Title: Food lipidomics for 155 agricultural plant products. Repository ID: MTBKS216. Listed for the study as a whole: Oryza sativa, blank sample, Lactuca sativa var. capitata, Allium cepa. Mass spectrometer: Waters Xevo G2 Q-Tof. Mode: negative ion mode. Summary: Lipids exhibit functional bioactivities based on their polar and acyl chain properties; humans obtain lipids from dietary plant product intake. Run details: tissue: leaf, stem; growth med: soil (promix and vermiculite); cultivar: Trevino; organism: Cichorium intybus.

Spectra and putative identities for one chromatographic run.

{"Title": 1, "SelectedIonMz": 714.5129, "Energy": 20, "RtSec": 258, "Charge": "1-", "ions": {"714.520": 20,"657.542": 3,"452.277": 2,"449.285": 2,"288.065": 2,"283.252": 3,"282.272": 4,"282.249": 12,"281.250": [45, "C18H33O2-"],"280.239": 19,"279.234": [100, "C18H31O2-"],"256.242": 5,"255.234": [24, "C16H31O2-"],"214.051": 4}}
Result: Level 3: PE 16:0_18:2 | C39H74NO8P | [M-H]-.

{"Title": 2, "SelectedIonMz": 740.5285, "Energy": 20, "RtSec": 258, "Charge": "1-", "ions": {"740.529": [25, "C41H75NO8P- precursor"],"504.295": 1,"479.301": 1,"478.296": 2,"460.282": 2,"282.246": [5, "C17H32NO2-"],"281.249": [39, "C18H33O2-"],"280.237": 13,"279.267": 3,"279.233": [100, "C18H31O2-"],"277.218": 2,"255.232": [8, "C16H31O2-"],"150.922": 3}}
Result: Lipid: PE 18:1_18:2 (C41H76NO8P, [M-H]-). Double-bond positions are not determined.

{"Title": 3, "SelectedIonMz": 714.5129, "Energy": 20, "RtSec": 258, "Charge": "1-", "ions": {"714.509": [28, "C39H73NO8P- precursor"],"540.859": 4,"449.261": 2,"431.271": 3,"324.215": 4,"282.248": 11,"281.251": [71, "C18H33O2-"],"281.213": [4, "C17H29O3-"],"280.237": 26,"279.328": 13,"279.234": [100, "C18H31O2-"],"256.238": 6,"255.234": [35, "C16H31O2-"],"140.016": 3}}
Result: C39H73NO8P-; most likely C39H74NO8P as [M-H]-. No structure assigned.

{"Title": 4, "SelectedIonMz": 740.5290, "Energy": 20, "RtSec": 259, "Charge": "1-", "ions": {"740.529": [37, "C41H75NO8P- precursor"],"505.257": 2,"480.313": 4,"284.262": 1,"283.263": 2,"282.252": 19,"281.247": [55, "C18H33O2-"],"280.243": 10,"280.227": [6, "C17H30NO2-"],"279.318": 1,"279.233": [100, "C18H31O2-"],"277.216": [10, "C18H29O2-"],"255.242": 11,"255.229": 12}}
Result: C41H75NO8P-; most likely C41H76NO8P as [M-H]-. No structure assigned. Likely class: Glycerophospholipids.

{"Title": 5, "SelectedIonMz": 740.5290, "Energy": 20, "RtSec": 260, "Charge": "1-", "ions": {"740.522": [72, "C41H75NO8P- precursor"],"481.320": 3,"480.296": 6,"478.281": 4,"458.430": 3,"282.254": 10,"281.250": [40, "C18H33O2-"],"280.237": 15,"279.291": 4,"279.236": [100, "C18H31O2-"],"277.231": 9,"277.212": 7,"255.233": [16, "C16H31O2-"],"221.150": 4}}
Result: Ion formula C41H75NO8P-; adduct and structure open.

{"Title": 6, "SelectedIonMz": 749.5368, "Energy": 20, "RtSec": 260, "Charge": "1-", "ions": {"749.535": [73, "C40H78O10P- precursor"],"735.254": 4,"493.289": 3,"315.064": 3,"284.285": 3,"284.266": 9,"283.280": 8,"283.261": 42,"257.246": 5,"256.237": 20,"255.234": [100, "C16H31O2-"],"245.040": 6,"201.895": 3,"152.994": 7}}
Result: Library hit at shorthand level: PG 34:0 | C40H79O10P | [M-H]-. Only the total of carbons and double bonds is known. Belongs to phosphatidylglycerol (or its isomer BMP).

{"Title": 7, "SelectedIonMz": 486.3946, "Energy": 20, "RtSec": 264, "Charge": "1-", "ions": {"486.400": [60, "C31H52NO3- precursor"],"444.408": 3,"443.416": 21,"442.405": [100, "C30H52NO- loss of CO2"],"350.357": 11,"349.350": [36, "C24H45O- loss of C7H7NO2"],"347.339": 3,"334.220": 2,"199.057": 2,"144.041": 3,"140.158": 3,"137.039": 5,"136.039": [35, "C7H6NO2-"],"118.029": 2}}
Result: Ion formula C31H52NO3-; adduct and structure open.

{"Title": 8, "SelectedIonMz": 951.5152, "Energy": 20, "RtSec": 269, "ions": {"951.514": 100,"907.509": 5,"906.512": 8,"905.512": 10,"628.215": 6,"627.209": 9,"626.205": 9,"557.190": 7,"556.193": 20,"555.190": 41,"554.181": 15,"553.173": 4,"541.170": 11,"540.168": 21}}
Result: No confident match or formula.
